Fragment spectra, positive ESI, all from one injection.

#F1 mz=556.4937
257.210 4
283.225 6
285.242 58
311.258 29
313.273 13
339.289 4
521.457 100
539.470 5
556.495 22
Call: Fragments: 521.457 C33H61O4+, 313.273 C19H37O3+, 311.258 C19H35O3+, 285.242 C17H33O3+. Head-group and chain ions give diacylglycerol: DG 14:0_16:1, C33H62O5, [M+NH4]+. Chain lengths come from the fragments; sn-positions and double-bond positions are open. Retention time: 416 s.

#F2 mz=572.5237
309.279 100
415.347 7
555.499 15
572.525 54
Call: Likely formula C34H66O5 ([M+NH4]+, ion C34H70NO5+). Likely class: Fatty Acyls. Confidence 0.99. Retention time: 437 s.
Chance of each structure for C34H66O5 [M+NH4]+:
- CCCCCCCCC=CCCCCCCCC(=O)OCCOCCOCCOCCCCCCCCCC (in silico) (0.20)
- something else (0.80)

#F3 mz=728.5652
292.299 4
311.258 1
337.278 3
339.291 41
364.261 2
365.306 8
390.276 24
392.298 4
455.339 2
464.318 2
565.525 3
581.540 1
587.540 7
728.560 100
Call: Assigned ions: 587.540 C39H71O3+, 390.276 C20H41NO4P+, 365.306 C23H41O3+, 364.261 C18H39NO4P+, 339.291 C21H39O3+, 292.299 C20H38N+. Lipid PE O-36:3 (C41H78NO7P, [M+H]+); chains and positions are not fixed. Confidence 0.91. Retention time: 438 s.

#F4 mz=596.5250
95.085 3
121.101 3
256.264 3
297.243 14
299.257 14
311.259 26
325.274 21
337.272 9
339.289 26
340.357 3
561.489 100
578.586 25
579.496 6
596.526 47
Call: Main product ions: 561.489 C36H65O4+, 339.289 C21H39O3+. Level 3: DG 33:2 | C36H66O5 | [M+NH4]+. Retention time: 440 s.

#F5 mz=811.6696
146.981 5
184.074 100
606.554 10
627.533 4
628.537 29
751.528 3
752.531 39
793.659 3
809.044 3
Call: Likely formula C47H91N2O6P ([M+H]+, ion C47H92N2O6P+). Likely class: Sphingolipids. Confidence 0.98. Retention time: 441 s.

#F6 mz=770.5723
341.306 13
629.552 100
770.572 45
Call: Fragment formulas: 629.552 C41H73O4+, 341.306 C21H41O3+. Composition C43H81NO8P+; not identified further. Likely class: Glycerophospholipids. Confidence 0.99. Retention time: 445 s.

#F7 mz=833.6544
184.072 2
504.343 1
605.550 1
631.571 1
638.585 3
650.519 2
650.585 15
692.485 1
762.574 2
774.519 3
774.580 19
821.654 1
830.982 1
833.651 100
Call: Lipid SM 42:3;O2 (C47H91N2O6P, [M+Na]+); chains and positions are not fixed. Confidence 0.92. Retention time: 454 s.

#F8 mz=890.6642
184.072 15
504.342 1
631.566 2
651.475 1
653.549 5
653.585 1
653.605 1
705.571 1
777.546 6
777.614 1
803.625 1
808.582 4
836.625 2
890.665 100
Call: Main product ions: 808.582 C46H83NO8P+, 777.546 C45H78O8P+, 631.566 C41H75O4+, 184.072 C5H15NO4P+. PC 44:6, C52H92NO8P, [M+H]+; phosphatidylcholine by its class-specific fragments. Retention time: 454 s.

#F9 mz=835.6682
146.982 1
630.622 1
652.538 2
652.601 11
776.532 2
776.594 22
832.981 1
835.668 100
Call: Lipid SM 42:2;O2 (C47H93N2O6P, [M+Na]+); chains and positions are not fixed. Confidence 0.94. Retention time: 459 s.

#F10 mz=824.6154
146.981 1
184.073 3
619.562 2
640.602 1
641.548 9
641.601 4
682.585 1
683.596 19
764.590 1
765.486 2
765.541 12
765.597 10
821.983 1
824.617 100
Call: Composition C47H87NO8P+; not identified further. Likely class: Glycerophospholipids. Confidence 0.96. Retention time: 461 s.

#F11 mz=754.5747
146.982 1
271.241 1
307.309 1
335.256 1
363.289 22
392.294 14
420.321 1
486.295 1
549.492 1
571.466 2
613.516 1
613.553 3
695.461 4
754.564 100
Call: Likely formula C43H80NO7P ([M+H]+, ion C43H81NO7P+). Likely class: Glycerophospholipids. Confidence 0.96. Retention time: 463 s.

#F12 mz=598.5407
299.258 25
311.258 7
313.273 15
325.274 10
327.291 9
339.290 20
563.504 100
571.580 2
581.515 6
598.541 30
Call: Level 3: DG 33:1 | C36H68O5 | [M+NH4]+. Sum composition; the individual chains are not resolved. Retention time: 465 s.

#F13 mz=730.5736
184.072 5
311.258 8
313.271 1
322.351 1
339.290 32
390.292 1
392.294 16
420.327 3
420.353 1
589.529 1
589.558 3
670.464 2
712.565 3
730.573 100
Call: Composition C41H81NO7P+; not identified further. Likely class: Glycerophospholipids. Confidence 1.00. Retention time: 466 s.

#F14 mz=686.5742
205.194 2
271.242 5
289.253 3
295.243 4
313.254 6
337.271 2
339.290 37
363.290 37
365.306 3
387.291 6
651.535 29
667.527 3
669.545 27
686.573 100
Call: Fragments are those of a diacylglycerol. Mass fits DG 40:6, C43H72O5, as [M+NH4]+. Only the total of carbons and double bonds is known. Retention time: 473 s.

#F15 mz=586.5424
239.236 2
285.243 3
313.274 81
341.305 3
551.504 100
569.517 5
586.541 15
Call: Lipid: DG 16:0_16:0 (C35H68O5, [M+NH4]+). The spectrum gives chain length, not branching or attachment site. Retention time: 475 s.

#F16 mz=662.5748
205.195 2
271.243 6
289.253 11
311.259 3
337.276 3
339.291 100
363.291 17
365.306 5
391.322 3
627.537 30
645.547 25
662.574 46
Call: Composition C41H76NO5+; not identified further. Likely class: Glycerolipids. Confidence 0.99. Retention time: 476 s.

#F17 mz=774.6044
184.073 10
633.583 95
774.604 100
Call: Peaks explained: 633.583 C41H77O4+, 184.073 C5H15NO4P+. Composition C43H85NO8P+; not identified further. Likely class: Glycerophospholipids. Confidence 0.96. Retention time: 476 s.

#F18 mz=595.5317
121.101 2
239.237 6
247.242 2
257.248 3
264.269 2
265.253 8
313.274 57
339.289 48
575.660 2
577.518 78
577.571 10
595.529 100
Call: Assigned ions: 577.518 C37H69O4+, 339.289 C21H39O3+, 313.274 C19H37O3+, 265.253 C18H33O+. Ion formula probably C37H71O5+. Retention time: 478 s.

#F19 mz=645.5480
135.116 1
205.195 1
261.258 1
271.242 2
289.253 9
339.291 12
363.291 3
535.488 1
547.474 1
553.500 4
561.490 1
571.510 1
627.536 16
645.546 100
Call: Composition C41H73O5+; not identified further. Likely class: Glycerolipids. Confidence 1.00. Retention time: 479 s.

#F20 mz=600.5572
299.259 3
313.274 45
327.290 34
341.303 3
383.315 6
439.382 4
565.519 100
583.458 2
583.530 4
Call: [M+NH4]+ of DG 16:0_17:0, C36H70O5 (rule-based lipid annotation). Retention time: 485 s.

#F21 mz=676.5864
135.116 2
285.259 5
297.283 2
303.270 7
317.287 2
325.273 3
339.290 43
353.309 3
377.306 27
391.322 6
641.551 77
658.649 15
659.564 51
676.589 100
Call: Peaks explained: 659.564 C42H75O5+, 641.551 C42H73O4+, 377.306 C24H41O3+, 339.290 C21H39O3+. Head-group and chain ions give diacylglycerol: DG 18:1_21:3, C42H74O5, [M+NH4]+. Retention time: 489 s.

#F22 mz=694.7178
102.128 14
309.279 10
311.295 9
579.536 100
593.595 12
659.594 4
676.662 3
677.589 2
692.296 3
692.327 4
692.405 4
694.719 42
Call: Unassigned. Retention time: 497 s.

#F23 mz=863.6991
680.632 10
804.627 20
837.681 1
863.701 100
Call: Lipid SM 44:2;O2 (C49H97N2O6P, [M+Na]+); chains and positions are not fixed. Confidence 0.97. Retention time: 502 s.

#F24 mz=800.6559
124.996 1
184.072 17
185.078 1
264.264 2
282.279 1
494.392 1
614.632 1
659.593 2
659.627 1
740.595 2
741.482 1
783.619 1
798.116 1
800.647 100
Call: Level 3: PC O-38:2 | C46H90NO7P | [M+H]+. Sum composition; the individual chains are not resolved. Retention time: 504 s.

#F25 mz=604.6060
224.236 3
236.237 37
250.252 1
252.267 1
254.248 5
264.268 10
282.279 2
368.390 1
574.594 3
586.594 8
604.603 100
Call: Fragments: 586.594 C40H76NO+, 264.268 C18H34N+, 254.248 C16H32NO+, 236.237 C16H30N+. Composition C40H78NO2+; not identified further. Likely class: Sphingolipids. Confidence 0.99. Retention time: 511 s.

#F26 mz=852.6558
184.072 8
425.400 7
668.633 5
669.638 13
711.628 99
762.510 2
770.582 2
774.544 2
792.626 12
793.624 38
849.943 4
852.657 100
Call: Assigned ions: 792.626 C47H87NO6P+, 711.628 C47H83O4+, 669.638 C42H85O5+. Composition C49H91NO8P+; not identified further. Likely class: Glycerophospholipids. Confidence 0.98. Retention time: 518 s.

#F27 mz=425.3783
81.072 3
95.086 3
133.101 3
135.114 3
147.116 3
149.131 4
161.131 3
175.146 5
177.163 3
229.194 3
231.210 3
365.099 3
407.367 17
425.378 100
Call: Composition C30H49O+; not identified further. Confidence 0.99. Retention time: 531 s.

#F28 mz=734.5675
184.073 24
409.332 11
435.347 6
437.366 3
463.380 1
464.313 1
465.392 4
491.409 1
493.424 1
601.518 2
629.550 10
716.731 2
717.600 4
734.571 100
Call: Fragments are those of a phosphatidylcholine. Mass fits PC 32:0, C40H80NO8P, as [M+H]+. Sum composition; the individual chains are not resolved. Retention time: 543 s.

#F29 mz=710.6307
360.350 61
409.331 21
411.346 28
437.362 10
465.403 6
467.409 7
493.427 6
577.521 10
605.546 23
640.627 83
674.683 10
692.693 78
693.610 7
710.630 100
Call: Composition C43H84NO6+; not identified further. Likely class: Glycerolipids. Confidence 0.92. Retention time: 555 s.

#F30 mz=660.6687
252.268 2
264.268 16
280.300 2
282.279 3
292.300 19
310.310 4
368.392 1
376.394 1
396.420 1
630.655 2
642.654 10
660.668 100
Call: Composition C44H86NO2+; not identified further. Likely class: Sphingolipids. Confidence 1.00. Retention time: 557 s.

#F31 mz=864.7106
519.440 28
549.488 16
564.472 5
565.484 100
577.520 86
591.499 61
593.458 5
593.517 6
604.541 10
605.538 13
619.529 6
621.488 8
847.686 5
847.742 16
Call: Fragment formulas: 591.499 C37H67O5+, 577.520 C37H69O4+, 565.484 C35H65O5+. [M+NH4]+ of TG 52:8, C55H90O6 (rule-based lipid annotation). Sum composition; the individual chains are not resolved. Retention time: 575 s.

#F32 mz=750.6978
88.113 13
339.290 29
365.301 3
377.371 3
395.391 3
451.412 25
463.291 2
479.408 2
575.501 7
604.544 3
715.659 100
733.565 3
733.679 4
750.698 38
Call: Main product ions: 715.659 C47H87O4+, 451.412 C29H55O3+, 339.290 C21H39O3+. Composition C47H92NO5+; not identified further. Likely class: Glycerolipids. Confidence 1.00. Retention time: 581 s.

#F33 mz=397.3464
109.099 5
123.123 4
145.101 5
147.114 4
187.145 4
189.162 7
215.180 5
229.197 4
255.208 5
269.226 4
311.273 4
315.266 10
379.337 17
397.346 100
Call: Main product ions: 379.337 C28H43+, 315.266 C22H35O+. Composition C28H45O+; not identified further. Confidence 0.93. Retention time: 582 s.
Chance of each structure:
- ergosta-5,7,24(28)-trien-3beta-ol, C=C(CCC(C)C1CCC2C3=CC=C4CC(O)CCC4(C)C3CCC21C)C(C)C as [M+H]+ (0.07)
- CC(C)C(=O)CCC(C)C1CCC2C3=C(CCC21C)C1(C)CCC(O)C(C)C1CC3 as [M+H-H2O]+ (in silico) (0.05)
- CC(C)C(=O)CCC(C)C1CCCC2C3CC=C4CC(O)CCC4(C)C3CCC12C as [M+H-H2O]+ (0.04)
- CC(C)C(=O)CCCC(C)C1CCC2C3CC=C4CC(O)CCC4(C)C3CCC12C as [M+H-H2O]+ (in silico) (0.03)
- something else (0.81)

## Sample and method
Run type: pooled QC
Method: QTOF positive mode
Project: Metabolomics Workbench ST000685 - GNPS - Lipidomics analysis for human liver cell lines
